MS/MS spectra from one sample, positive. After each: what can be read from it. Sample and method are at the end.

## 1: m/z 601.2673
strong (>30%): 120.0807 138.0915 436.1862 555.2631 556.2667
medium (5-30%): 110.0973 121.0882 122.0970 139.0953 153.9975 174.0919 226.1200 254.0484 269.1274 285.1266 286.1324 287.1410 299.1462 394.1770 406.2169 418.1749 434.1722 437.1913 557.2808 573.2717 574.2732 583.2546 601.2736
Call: Ion C31H34FN8O4+; neutral C31H33FN8O4, RDBE 19; structure open. It comes off at 313 s.
Peak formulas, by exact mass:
  110.0973 = C7H12N+
  120.0807 = C8H10N+
  138.0915 = C8H12NO+
  226.1200 = C7H17FN3O4+
  269.1274 = C9H14FN8O+
  299.1462 = C11H19N6O4+
  436.1862 = C22H24N6O4+•
  555.2631 = C30H32FN8O2+
  557.2808 = C30H34FN8O2+
  573.2717 = C30H34FN8O3+
  601.2736 = C31H34FN8O4+ precursor

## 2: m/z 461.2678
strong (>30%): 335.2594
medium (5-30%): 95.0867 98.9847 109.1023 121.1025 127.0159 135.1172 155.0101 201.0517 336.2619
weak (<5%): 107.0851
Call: C23H42O7P+; most likely C23H41O7P as [M+H]+. No structure assigned. It comes off at 420 s.
Peak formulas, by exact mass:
  98.9847 = H4O4P+
  107.0851 = C8H11+
  127.0159 = C2H8O4P+
  135.1172 = C10H15+
  155.0101 = C3H8O5P+
  201.0517 = C5H14O6P+
  335.2594 = C21H35O3+
Possible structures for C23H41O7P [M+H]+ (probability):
  44% CCC=CCC=CCC=CCCCCCCCC(=O)OCC(O)COP(=O)(O)OCC
  4% CCC=CCC=CCC=CCCCCCCCC(=O)OC(CO)COP(=O)(O)OCC (in silico)
  52% not listed

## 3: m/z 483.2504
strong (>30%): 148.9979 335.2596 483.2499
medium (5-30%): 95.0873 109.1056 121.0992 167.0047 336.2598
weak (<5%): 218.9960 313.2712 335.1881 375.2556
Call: C23H41NaO7P+; most likely C23H41O7P as [M+Na]+. No structure assigned. It comes off at 421 s.
Peak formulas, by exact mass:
  148.9979 = C2H7NaO4P+
  335.2596 = C21H35O3+
  483.2499 = C23H41NaO7P+ precursor
Possible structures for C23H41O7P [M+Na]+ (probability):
  43% CCC=CCC=CCC=CCCCCCCCC(=O)OCC(O)COP(=O)(O)OCC
  3% CCC=CCC=CCC=CCCCCCCCC(=O)OC(CO)COP(=O)(O)OCC (in silico)
  54% not listed

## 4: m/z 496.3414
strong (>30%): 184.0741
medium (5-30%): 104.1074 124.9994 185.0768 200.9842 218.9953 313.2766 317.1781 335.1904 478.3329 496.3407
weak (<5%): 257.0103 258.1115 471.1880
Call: [M+H]+ of LPC 16:0, C24H50NO7P (rule-based lipid annotation). It comes off at 423 s.
Peak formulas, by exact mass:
  104.1074 = C5H14NO+
  124.9994 = C2H6O4P+
  184.0741 = C5H15NO4P+
  258.1115 = C8H21NO6P+
  496.3407 = C24H51NO7P+ precursor

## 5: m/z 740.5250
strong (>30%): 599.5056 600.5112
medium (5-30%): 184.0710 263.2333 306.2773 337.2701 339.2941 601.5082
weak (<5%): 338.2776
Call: The ion is C41H75NO8P+. Class: Glycerophospholipids. It comes off at 431 s.
Peak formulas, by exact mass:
  599.5056 = C39H67O4+

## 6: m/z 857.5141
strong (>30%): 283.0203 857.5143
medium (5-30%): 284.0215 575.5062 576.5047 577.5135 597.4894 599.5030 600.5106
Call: Lipid PI 34:2 (C43H79O13P, [M+Na]+); chains and positions are not fixed. It comes off at 432 s.
Peak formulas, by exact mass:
  283.0203 = C6H13NaO9P+
  575.5062 = C37H67O4+
  597.4894 = C39H65O4+
  857.5143 = C43H79NaO13P+ precursor

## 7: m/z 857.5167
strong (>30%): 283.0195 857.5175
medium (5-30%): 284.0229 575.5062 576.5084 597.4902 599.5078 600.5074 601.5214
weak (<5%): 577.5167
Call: Lipid PI 34:2 (C43H79O13P, [M+Na]+); chains and positions are not fixed. It comes off at 433 s.
Peak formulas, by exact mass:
  283.0195 = C6H13NaO9P+
  575.5062 = C37H67O4+
  577.5167 = C35H70NaO4+
  597.4902 = C39H65O4+
  601.5214 = C39H69O4+
  857.5175 = C43H79NaO13P+ precursor

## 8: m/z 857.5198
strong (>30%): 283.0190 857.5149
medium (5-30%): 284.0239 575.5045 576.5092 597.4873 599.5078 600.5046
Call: Lipid PI 34:2 (C43H79O13P, [M+Na]+); chains and positions are not fixed. It comes off at 448 s.
Peak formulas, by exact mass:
  283.0190 = C6H13NaO9P+
  575.5045 = C37H67O4+
  857.5149 = C43H79NaO13P+ precursor

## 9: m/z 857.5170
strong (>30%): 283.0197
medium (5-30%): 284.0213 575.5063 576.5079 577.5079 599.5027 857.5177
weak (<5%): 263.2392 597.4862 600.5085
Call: C43H79NaO13P+; most likely C43H79O13P as [M+Na]+. No structure assigned. Class: Glycerophospholipids. It comes off at 451 s.
Peak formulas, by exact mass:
  283.0197 = C6H13NaO9P+
  575.5063 = C37H67O4+
  857.5177 = C43H79NaO13P+ precursor

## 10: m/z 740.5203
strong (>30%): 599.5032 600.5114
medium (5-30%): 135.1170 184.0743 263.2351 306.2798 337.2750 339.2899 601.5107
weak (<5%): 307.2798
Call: The ion is C41H75NO8P+. It comes off at 455 s.
Peak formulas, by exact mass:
  135.1170 = C10H15+
  184.0743 = C5H15NO4P+
  306.2798 = C20H36NO+
  337.2750 = C21H37O3+
  339.2899 = C21H39O3+
  599.5032 = C39H67O4+
  600.5114 = C35H71NO4P+

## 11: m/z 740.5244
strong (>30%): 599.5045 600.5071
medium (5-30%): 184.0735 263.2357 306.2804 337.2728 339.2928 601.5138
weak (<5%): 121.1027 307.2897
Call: The ion is C41H75NO8P+. Class: Glycerophospholipids. It comes off at 456 s.
Peak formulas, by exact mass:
  184.0735 = C5H15NO4P+
  306.2804 = C20H36NO+
  337.2728 = C21H37O3+
  599.5045 = C39H67O4+

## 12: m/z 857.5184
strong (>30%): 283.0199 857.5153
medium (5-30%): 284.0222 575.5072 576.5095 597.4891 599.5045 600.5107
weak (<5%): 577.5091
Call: Lipid PI 34:2 (C43H79O13P, [M+Na]+); chains and positions are not fixed. It comes off at 463 s.
Peak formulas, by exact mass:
  283.0199 = C6H13NaO9P+
  597.4891 = C39H65O4+
  599.5045 = C39H67O4+
  857.5153 = C43H79NaO13P+ precursor

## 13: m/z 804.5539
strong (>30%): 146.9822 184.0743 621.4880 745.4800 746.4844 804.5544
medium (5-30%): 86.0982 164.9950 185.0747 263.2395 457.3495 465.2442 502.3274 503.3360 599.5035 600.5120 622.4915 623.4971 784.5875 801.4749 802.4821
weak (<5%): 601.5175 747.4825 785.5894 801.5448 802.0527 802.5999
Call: The ion is C44H80NNaO8P+. Class: Glycerophospholipids. It comes off at 477 s.
Peak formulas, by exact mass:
  146.9822 = C2H5NaO4P+
  502.3274 = C24H50NNaO6P+
  745.4800 = C41H71NaO8P+
  746.4844 = C41H72NaO8P+•
  804.5544 = C44H80NNaO8P+ precursor

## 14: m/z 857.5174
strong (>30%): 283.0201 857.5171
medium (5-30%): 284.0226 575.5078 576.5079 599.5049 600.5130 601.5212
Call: Lipid PI 34:2 (C43H79O13P, [M+Na]+); chains and positions are not fixed. It comes off at 496 s.
Peak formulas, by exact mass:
  283.0201 = C6H13NaO9P+
  599.5049 = C39H67O4+
  601.5212 = C39H69O4+
  857.5171 = C43H79NaO13P+ precursor

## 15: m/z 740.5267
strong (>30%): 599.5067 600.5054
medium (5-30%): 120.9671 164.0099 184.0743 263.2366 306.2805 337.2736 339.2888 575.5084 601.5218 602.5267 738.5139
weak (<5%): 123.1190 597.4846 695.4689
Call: The ion is C41H75NO8P+. Class: Glycerophospholipids. It comes off at 498 s.
Peak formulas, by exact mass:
  164.0099 = C4H7NO4P+
  184.0743 = C5H15NO4P+
  263.2366 = C18H31O+
  306.2805 = C20H36NO+
  337.2736 = C21H37O3+
  339.2888 = C21H39O3+
  597.4846 = C32H70O7P+
  601.5218 = C39H69O4+

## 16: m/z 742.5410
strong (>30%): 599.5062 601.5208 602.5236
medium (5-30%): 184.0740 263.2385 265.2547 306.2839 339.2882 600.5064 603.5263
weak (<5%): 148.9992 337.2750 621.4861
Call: The ion is C41H77NO8P+. Class: Glycerophospholipids. It comes off at 502 s.
Peak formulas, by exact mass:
  148.9992 = C4H6O4P+
  184.0740 = C5H15NO4P+
  337.2750 = C21H37O3+
  599.5062 = C39H67O4+
  601.5208 = C39H69O4+
  621.4861 = C34H70O7P+

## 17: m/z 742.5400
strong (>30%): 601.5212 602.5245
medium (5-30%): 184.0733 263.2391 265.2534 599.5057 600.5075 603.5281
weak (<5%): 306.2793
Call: The ion is C41H77NO8P+. It comes off at 505 s.
Peak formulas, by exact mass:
  184.0733 = C5H15NO4P+
  265.2534 = C18H33O+
  306.2793 = C20H36NO+
  599.5057 = C39H67O4+
  601.5212 = C39H69O4+

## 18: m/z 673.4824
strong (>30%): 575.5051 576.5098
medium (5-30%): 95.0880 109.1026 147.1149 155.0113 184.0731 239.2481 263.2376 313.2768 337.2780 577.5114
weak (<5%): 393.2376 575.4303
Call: C37H70O8P+; most likely C37H69O8P as [M+H]+. No structure assigned. Class: Glycerophospholipids. It comes off at 506 s.
Peak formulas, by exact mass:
  155.0113 = C3H8O5P+
  184.0731 = C9H12O4+•
  263.2376 = C18H31O+
  575.5051 = C37H67O4+

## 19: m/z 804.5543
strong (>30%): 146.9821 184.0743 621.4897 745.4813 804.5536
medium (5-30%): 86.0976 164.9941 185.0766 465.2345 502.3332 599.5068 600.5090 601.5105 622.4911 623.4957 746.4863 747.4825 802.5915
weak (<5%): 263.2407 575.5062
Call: The ion is C44H80NNaO8P+. It comes off at 510 s.
Peak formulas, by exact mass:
  146.9821 = C2H5NaO4P+
  575.5062 = C37H67O4+
  621.4897 = C41H65O4+
  745.4813 = C41H71NaO8P+
  804.5536 = C44H80NNaO8P+ precursor

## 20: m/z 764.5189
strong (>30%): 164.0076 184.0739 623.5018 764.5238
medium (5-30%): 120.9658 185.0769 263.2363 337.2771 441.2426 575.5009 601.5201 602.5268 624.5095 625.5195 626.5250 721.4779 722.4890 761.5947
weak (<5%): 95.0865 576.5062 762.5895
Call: The ion is C41H76NNaO8P+. Class: Glycerophospholipids. It comes off at 525 s.
Peak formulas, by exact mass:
  95.0865 = C7H11+
  164.0076 = C2H8NNaO4P+
  263.2363 = C18H31O+
  575.5009 = C35H68NaO4+
  601.5201 = C39H69O4+
  721.4779 = C39H71NaO8P+
  722.4890 = C39H72NaO8P+•
  764.5238 = C41H76NNaO8P+ precursor

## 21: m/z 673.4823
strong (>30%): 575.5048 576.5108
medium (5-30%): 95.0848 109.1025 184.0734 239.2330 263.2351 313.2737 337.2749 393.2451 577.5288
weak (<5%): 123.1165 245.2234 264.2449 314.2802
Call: C37H70O8P+; most likely C37H69O8P as [M+H]+. No structure assigned. Class: Glycerophospholipids. It comes off at 543 s.
Peak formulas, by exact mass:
  95.0848 = C7H11+
  123.1165 = C9H15+
  313.2737 = C19H37O3+
  337.2749 = C21H37O3+
  575.5048 = C37H67O4+

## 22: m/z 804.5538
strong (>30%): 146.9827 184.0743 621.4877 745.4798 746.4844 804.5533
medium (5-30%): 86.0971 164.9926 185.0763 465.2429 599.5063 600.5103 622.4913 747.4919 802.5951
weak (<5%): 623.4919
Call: The ion is C44H80NNaO8P+. Class: Glycerophospholipids. It comes off at 545 s.
Peak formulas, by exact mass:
  86.0971 = C5H12N+
  146.9827 = C2H5NaO4P+
  164.9926 = C2H7NaO5P+
  745.4798 = C41H71NaO8P+
  747.4919 = C41H73NaO8P+
  804.5533 = C44H80NNaO8P+ precursor

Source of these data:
Source given for the study: food metagenome
Mass spectrometer: maXis
This injection: method: dilution 1x; material: Garden nasturtium leaf
Project: GFOP - subsets - Qemistree
